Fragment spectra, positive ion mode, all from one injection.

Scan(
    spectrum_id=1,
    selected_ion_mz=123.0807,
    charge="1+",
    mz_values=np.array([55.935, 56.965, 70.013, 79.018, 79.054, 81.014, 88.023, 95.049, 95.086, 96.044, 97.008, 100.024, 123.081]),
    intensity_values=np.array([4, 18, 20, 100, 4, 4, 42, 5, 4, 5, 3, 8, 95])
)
Likely formula C8H10O ([M+H]+, ion C8H11O+). (p = 0.98). Elutes at 1.8 min.
Peak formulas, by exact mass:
79.018 C5H3O+ (C3H8 lost)
79.054 C6H7+ (C2H4O lost)
95.049 C6H7O+ (C2H4 lost)
123.081 precursor

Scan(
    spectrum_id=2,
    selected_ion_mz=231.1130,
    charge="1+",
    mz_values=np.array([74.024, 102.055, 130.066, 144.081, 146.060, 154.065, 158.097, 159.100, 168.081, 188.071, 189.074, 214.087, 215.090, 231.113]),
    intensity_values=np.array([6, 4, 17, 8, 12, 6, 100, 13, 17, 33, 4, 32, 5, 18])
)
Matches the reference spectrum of Tetrahydroharman-3-carboxylic acid. Formula C13H14N2O2, ion [M+H]+, structure C1c2c([nH]c3ccccc23)C(C)NC1C(=O)O. Elutes at 2.1 min.
Peak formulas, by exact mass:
74.024 C2H4NO2+
102.055 C4H8NO2+
130.066 C9H8N+ indolylmethyl (quinolinium)
144.081 C10H10N+ (C3H5NO2 lost)
146.060 C9H8NO+ (C4H7NO lost)
154.065 C11H8N+ (C2H7NO2 lost)
158.097 C11H12N+ (C2H3NO2 lost)
168.081 C12H10N+ (CH5NO2 lost)
188.071 C11H10NO2+ (C2H5N lost)
214.087 C13H12NO2+ (NH3 lost)
231.113 precursor

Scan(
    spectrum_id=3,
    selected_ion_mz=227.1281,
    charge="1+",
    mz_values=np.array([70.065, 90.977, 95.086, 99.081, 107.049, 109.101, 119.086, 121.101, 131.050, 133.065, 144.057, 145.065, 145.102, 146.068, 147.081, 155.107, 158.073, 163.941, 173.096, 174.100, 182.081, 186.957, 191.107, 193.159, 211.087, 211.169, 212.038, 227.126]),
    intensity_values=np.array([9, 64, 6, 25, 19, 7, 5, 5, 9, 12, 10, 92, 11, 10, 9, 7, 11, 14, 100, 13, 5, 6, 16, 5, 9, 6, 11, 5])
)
Likely formula C12H18O4 ([M+H]+, ion C12H19O4+). (p = 0.96). Elutes at 2.1 min.
Peak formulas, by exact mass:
95.086 C7H11+
99.081 C6H11O+
107.049 C7H7O+
109.101 C8H13+
119.086 C9H11+
121.101 C9H13+
131.050 C9H7O+ (C3H12O3 lost)
133.065 C9H9O+ (C3H10O3 lost)
144.057 C10H8O+•
145.065 C10H9O+ (C2H10O3 lost)
145.102 C11H13+ (CH6O4 lost)
147.081 C10H11O+ (C2H8O3 lost)
155.107 C9H15O2+ (C3H4O2 lost)
158.073 C11H10O+•
173.096 C12H13O+ (3 H2O lost)
191.107 C12H15O2+ (2 H2O lost)
227.126 precursor

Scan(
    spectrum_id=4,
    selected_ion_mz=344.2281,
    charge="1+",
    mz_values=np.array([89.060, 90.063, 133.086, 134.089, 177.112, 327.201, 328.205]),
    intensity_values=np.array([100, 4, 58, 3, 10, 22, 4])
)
Best structure, with high confidence: heptaethylene glycol, OCCOCCOCCOCCOCCOCCOCCO (C14H30O8, [M+NH4]+). Class: Organooxygen compounds. (p = 0.96). Elutes at 2.2 min.
Peak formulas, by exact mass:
89.060 C4H9O2+
133.086 C6H13O3+
177.112 C8H17O4+
327.201 C14H31O8+ (NH3 lost)
Candidates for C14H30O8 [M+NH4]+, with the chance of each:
0.96 heptaethylene glycol, OCCOCCOCCOCCOCCOCCOCCO
0.04 none of these

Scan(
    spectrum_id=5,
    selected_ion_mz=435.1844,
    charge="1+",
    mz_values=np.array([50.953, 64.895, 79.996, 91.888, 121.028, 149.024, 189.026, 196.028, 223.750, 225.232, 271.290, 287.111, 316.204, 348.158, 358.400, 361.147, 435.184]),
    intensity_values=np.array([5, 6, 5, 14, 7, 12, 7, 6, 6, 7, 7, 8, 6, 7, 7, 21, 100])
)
Not annotated. Elutes at 2.2 min.

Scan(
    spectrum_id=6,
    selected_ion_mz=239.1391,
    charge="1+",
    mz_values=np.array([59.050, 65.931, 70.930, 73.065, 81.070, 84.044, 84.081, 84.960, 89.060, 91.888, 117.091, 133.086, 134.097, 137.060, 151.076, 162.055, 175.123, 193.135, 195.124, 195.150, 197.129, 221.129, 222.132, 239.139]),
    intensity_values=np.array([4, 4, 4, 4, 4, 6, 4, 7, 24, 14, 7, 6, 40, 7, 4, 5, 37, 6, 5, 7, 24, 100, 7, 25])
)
Likely formula C12H18N2O3 ([M+H]+, ion C12H19N2O3+). Class: Carboxylic acids and derivatives. (p = 0.88). Elutes at 2.2 min.
Peak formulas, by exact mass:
59.050 C3H7O+
84.044 C4H6NO+
84.081 C5H10N+
117.091 C6H13O2+
134.097 C9H12N+
137.060 C8H9O2+
151.076 C9H11O2+ (C3H8N2O lost)
162.055 C9H8NO2+ (C3H11NO lost)
175.123 C11H15N2+ (CH2O2 + H2O lost)
193.135 C11H17N2O+ (CH2O2 lost)
195.150 C11H19N2O+ (CO2 lost)
197.129 C10H17N2O2+ (C2H2O lost)
221.129 C12H17N2O2+ (H2O lost)
239.139 precursor

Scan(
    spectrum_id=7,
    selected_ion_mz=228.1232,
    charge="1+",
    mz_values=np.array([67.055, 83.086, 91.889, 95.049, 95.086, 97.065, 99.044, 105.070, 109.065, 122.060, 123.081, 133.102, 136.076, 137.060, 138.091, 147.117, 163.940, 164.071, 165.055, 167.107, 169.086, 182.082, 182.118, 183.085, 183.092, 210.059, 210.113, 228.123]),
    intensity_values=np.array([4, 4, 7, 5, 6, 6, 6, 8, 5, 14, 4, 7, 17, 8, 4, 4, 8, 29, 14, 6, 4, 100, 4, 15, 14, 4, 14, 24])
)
Composition C11H18NO4+; not identified further. (p = 1.00). Elutes at 2.3 min.
Peak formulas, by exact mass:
67.055 C5H7+
83.086 C6H11+
95.049 C6H7O+
95.086 C7H11+
97.065 C6H9O+
99.044 C5H7O2+
105.070 C8H9+
109.065 C7H9O+
122.060 C7H8NO+
133.102 C10H13+ (CH5NO4 lost)
136.076 C8H10NO+ (C3H8O3 lost)
137.060 C8H9O2+ (C3H9NO2 lost)
164.071 C9H10NO2+ (C2H8O2 lost)
165.055 C9H9O3+ (C2H9NO lost)
167.107 C10H15O2+ (CH3NO2 lost)
169.086 C9H13O3+ (C2H5NO lost)
182.082 C9H12NO3+ (C2H6O lost)
182.118 C10H16NO2+ (CH2O2 lost)
210.113 C11H16NO3+ (H2O lost)
228.123 precursor

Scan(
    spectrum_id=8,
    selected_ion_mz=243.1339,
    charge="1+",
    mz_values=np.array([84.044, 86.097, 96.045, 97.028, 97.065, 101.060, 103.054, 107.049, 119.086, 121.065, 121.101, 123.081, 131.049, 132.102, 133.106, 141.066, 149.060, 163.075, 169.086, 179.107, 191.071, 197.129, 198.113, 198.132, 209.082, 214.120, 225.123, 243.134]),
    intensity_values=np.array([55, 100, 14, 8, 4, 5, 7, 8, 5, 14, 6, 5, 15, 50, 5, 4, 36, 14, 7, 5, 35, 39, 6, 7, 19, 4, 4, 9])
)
Likely formula C11H18N2O4 ([M+H]+, ion C11H19N2O4+). (p = 0.91). Elutes at 2.3 min.
Peak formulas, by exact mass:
84.044 C4H6NO+
86.097 C5H12N+
96.045 C5H6NO+
97.028 C5H5O2+
97.065 C6H9O+
101.060 C5H9O2+
103.054 C8H7+
107.049 C7H7O+
119.086 C9H11+
121.065 C8H9O+
121.101 C9H13+
123.081 C8H11O+
131.049 C9H7O+
132.102 C6H14NO2+
141.066 C6H9N2O2+
149.060 C9H9O2+ (C2H10N2O2 lost)
163.075 C10H11O2+ (CH8N2O2 lost)
169.086 C9H13O3+ (C2H6N2O lost)
197.129 C10H17N2O2+ (CH2O2 lost)
198.113 C10H16NO3+ (CH3NO lost)
225.123 C11H17N2O3+ (H2O lost)
243.134 precursor
Candidates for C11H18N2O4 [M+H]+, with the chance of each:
0.21 CC(C)CC1NC(=O)C(CCC(=O)O)NC1=O
0.07 Pyroglutamylleucine, CC(C)CC(NC(=O)C1CCC(=O)N1)C(=O)O
0.72 none of these

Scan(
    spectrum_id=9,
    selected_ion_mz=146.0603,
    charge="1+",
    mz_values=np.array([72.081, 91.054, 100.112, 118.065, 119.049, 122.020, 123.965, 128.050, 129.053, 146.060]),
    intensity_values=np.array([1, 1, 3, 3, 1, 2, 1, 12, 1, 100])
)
Composition C9H8NO+; not identified further. (p = 0.99). Elutes at 2.4 min.
Peak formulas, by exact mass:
91.054 C7H7+ (C2HNO lost)
118.065 C8H8N+ (CO lost)
119.049 C8H7O+ (HCN lost)
128.050 C9H6N+ (H2O lost)
146.060 precursor

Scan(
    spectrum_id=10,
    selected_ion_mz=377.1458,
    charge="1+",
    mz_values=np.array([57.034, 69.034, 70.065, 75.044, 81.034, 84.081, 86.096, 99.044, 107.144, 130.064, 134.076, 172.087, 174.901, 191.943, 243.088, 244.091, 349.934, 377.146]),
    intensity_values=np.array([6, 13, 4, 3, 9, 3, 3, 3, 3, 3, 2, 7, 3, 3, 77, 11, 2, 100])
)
Tentative: Riboflavin (C17H20N4O6, [M+H]+), Cc1cc2c(cc1C)nc1c(=O)[nH]c(=O)nc-1n2CC(O)C(O)C(O)CO, or a close isomer. Class: Organoheterocyclic compounds > Pteridines and derivatives. Elutes at 2.4 min.
Peak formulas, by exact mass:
57.034 C3H5O+
69.034 C4H5O+
75.044 C3H7O2+
81.034 C5H5O+
99.044 C5H7O2+
172.087 C10H10N3+
243.088 C12H11N4O2+
377.146 precursor

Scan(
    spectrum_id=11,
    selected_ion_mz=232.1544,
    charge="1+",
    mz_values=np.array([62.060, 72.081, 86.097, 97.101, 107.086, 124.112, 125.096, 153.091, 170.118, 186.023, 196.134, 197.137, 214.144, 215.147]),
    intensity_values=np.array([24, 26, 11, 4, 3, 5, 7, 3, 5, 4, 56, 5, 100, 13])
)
Composition C11H22NO4+; not identified further. (p = 0.99). Elutes at 2.5 min.
Peak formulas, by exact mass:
62.060 C2H8NO+
72.081 C4H10N+
86.097 C5H12N+
124.112 C8H14N+
125.096 C8H13O+
170.118 C9H16NO2+ (C2H6O2 lost)
196.134 C11H18NO2+ (2 H2O lost)
214.144 C11H20NO3+ (H2O lost)

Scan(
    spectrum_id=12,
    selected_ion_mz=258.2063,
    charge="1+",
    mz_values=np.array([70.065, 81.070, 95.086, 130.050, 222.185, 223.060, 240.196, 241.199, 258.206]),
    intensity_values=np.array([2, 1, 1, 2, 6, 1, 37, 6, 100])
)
Likely formula C14H27NO3 ([M+H]+, ion C14H28NO3+). (p = 0.93). Elutes at 2.5 min.
Peak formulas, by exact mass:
70.065 C4H8N+
130.050 C5H8NO3+
222.185 C14H24NO+ (2 H2O lost)
240.196 C14H26NO2+ (H2O lost)
258.206 precursor
Candidates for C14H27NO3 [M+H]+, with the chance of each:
0.21 CC1NC(CCCCCCCC(=O)O)CCC1O
0.79 none of these

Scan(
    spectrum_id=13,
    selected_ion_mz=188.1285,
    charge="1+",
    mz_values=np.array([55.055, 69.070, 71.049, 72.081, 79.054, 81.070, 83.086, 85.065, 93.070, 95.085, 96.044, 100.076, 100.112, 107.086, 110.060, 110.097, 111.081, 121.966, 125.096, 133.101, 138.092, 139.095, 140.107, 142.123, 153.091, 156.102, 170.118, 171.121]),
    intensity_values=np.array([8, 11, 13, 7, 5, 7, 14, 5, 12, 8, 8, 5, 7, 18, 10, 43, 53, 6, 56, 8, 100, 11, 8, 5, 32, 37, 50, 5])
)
Composition C9H18NO3+; not identified further. (p = 0.96). Elutes at 2.6 min.
Peak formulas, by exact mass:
55.055 C4H7+
69.070 C5H9+
71.049 C4H7O+
72.081 C4H10N+
79.054 C6H7+
81.070 C6H9+
83.086 C6H11+
85.065 C5H9O+
93.070 C7H9+ (C2H9NO3 lost)
95.085 C7H11+ (C2H7NO3 lost)
96.044 C5H6NO+ (C4H12O2 lost)
100.076 C5H10NO+ (C4H8O2 lost)
100.112 C6H14N+ (C3H4O3 lost)
107.086 C8H11+ (CH7NO3 lost)
110.060 C6H8NO+ (C3H10O2 lost)
110.097 C7H12N+ (C2H6O3 lost)
111.081 C7H11O+ (C2H7NO2 lost)
125.096 C8H13O+ (CH5NO2 lost)
138.092 C8H12NO+ (CH6O2 lost)
140.107 C8H14NO+ (CH4O2 lost)
142.123 C8H16NO+ (CH2O2 lost)
153.091 C9H13O2+ (H2O + NH3 lost)
156.102 C8H14NO2+ (CH4O lost)
170.118 C9H16NO2+ (H2O lost)

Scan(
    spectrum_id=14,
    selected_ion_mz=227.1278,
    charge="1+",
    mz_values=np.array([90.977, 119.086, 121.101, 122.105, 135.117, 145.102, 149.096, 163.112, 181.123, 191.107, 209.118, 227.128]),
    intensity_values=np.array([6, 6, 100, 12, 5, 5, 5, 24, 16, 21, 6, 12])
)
Composition C12H19O4+; not identified further. (p = 1.00). Elutes at 2.6 min.
Peak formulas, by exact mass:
119.086 C9H11+
121.101 C9H13+
135.117 C10H15+ (C2H4O4 lost)
145.102 C11H13+ (CH6O4 lost)
149.096 C10H13O+ (C2H6O3 lost)
163.112 C11H15O+ (CH2O2 + H2O lost)
181.123 C11H17O2+ (CH2O2 lost)
191.107 C12H15O2+ (2 H2O lost)
209.118 C12H17O3+ (H2O lost)
227.128 precursor

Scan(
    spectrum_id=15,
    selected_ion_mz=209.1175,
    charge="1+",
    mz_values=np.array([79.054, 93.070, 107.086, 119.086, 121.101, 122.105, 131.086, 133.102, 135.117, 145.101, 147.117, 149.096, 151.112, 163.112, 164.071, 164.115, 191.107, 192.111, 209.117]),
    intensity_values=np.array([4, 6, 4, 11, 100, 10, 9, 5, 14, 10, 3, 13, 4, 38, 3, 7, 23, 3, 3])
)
Composition C12H17O3+; not identified further. (p = 1.00). Elutes at 2.6 min.
Peak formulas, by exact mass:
93.070 C7H9+
107.086 C8H11+
119.086 C9H11+ (C3H6O3 lost)
121.101 C9H13+ (C3H4O3 lost)
131.086 C10H11+ (C2H6O3 lost)
133.102 C10H13+ (C2H4O3 lost)
135.117 C10H15+ (C2H2O3 lost)
145.101 C11H13+ (CH2O2 + H2O lost)
149.096 C10H13O+ (C2H4O2 lost)
151.112 C10H15O+ (C2H2O2 lost)
163.112 C11H15O+ (CH2O2 lost)
191.107 C12H15O2+ (H2O lost)
209.117 precursor

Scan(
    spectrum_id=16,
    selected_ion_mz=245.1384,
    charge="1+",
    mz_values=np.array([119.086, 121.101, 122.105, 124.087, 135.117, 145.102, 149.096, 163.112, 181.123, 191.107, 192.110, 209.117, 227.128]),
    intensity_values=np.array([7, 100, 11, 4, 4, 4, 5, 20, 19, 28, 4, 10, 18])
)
Likely formula C12H20O5 ([M+H]+, ion C12H21O5+). (p = 0.99). Elutes at 2.6 min.
Peak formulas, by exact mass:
119.086 C9H11+
121.101 C9H13+
135.117 C10H15+
145.102 C11H13+
149.096 C10H13O+ (C2H8O4 lost)
163.112 C11H15O+ (CH6O4 lost)
181.123 C11H17O2+ (CH2O2 + H2O lost)
191.107 C12H15O2+ (3 H2O lost)
209.117 C12H17O3+ (2 H2O lost)
227.128 C12H19O4+ (H2O lost)

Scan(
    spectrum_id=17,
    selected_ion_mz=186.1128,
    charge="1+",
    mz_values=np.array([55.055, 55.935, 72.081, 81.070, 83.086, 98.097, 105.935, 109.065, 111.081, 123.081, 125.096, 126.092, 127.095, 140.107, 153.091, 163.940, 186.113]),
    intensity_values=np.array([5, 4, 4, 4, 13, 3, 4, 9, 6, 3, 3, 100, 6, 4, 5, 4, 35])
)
Composition C9H16NO3+; not identified further. (p = 0.99). Elutes at 2.6 min.
Peak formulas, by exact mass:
55.055 C4H7+
72.081 C4H10N+
81.070 C6H9+
83.086 C6H11+
109.065 C7H9O+ (C2H7NO2 lost)
111.081 C7H11O+ (C2H5NO2 lost)
126.092 C7H12NO+ (C2H4O2 lost)
140.107 C8H14NO+ (CH2O2 lost)
186.113 precursor

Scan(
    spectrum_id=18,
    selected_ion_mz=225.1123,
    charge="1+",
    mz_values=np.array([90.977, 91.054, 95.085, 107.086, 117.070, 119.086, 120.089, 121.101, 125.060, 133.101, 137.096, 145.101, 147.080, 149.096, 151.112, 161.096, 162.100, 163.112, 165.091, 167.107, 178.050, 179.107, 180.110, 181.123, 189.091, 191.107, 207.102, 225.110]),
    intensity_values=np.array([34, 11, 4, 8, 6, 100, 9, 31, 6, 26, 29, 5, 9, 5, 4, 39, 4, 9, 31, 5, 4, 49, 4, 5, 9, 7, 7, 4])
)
Composition C12H17O4+; not identified further. (p = 1.00). Elutes at 2.6 min.
Peak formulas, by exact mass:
91.054 C7H7+
107.086 C8H11+
117.070 C9H9+
119.086 C9H11+
121.101 C9H13+
125.060 C7H9O2+
133.101 C10H13+ (C2H4O4 lost)
137.096 C9H13O+ (C3H4O3 lost)
145.101 C11H13+ (CH4O4 lost)
147.080 C10H11O+ (C2H6O3 lost)
149.096 C10H13O+ (C2H4O3 lost)
151.112 C10H15O+ (C2H2O3 lost)
161.096 C11H13O+ (CH2O2 + H2O lost)
163.112 C11H15O+ (CH2O3 lost)
165.091 C10H13O2+ (C2H4O2 lost)
167.107 C10H15O2+ (C2H2O2 lost)
179.107 C11H15O2+ (CH2O2 lost)
181.123 C11H17O2+ (CO2 lost)
189.091 C12H13O2+ (2 H2O lost)
207.102 C12H15O3+ (H2O lost)
225.110 precursor

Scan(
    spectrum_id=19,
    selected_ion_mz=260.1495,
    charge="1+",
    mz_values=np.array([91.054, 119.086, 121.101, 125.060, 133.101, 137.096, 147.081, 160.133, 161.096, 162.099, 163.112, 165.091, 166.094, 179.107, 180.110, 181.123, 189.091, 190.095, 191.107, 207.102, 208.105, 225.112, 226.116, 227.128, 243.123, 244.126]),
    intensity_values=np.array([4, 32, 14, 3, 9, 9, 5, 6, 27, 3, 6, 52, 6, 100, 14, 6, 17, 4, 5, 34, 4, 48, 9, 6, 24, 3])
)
Composition C12H22NO5+; not identified further. (p = 1.00). Elutes at 2.6 min.
Peak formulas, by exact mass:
91.054 C7H7+
119.086 C9H11+
121.101 C9H13+
133.101 C10H13+
137.096 C9H13O+
147.081 C10H11O+
160.133 C8H18NO2+
161.096 C11H13O+ (CH9NO4 lost)
163.112 C11H15O+ (CH7NO4 lost)
165.091 C10H13O2+ (C2H9NO3 lost)
179.107 C11H15O2+ (CH7NO3 lost)
181.123 C11H17O2+ (CH5NO3 lost)
189.091 C12H13O2+ (H9NO3 lost)
207.102 C12H15O3+ (2 H2O + NH3 lost)
225.112 C12H17O4+ (H2O + NH3 lost)
243.123 C12H19O5+ (NH3 lost)

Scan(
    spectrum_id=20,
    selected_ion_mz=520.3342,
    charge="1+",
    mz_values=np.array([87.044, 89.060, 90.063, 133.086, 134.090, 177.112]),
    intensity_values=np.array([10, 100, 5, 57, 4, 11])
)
[M+NH4]+ of undecaethylene glycol (C22H46O12); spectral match. OCCOCCOCCOCCOCCOCCOCCOCCOCCOCCOCCO. Elutes at 2.7 min.
Peak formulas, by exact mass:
87.044 C4H7O2+
89.060 C4H9O2+
133.086 C6H13O3+
177.112 C8H17O4+
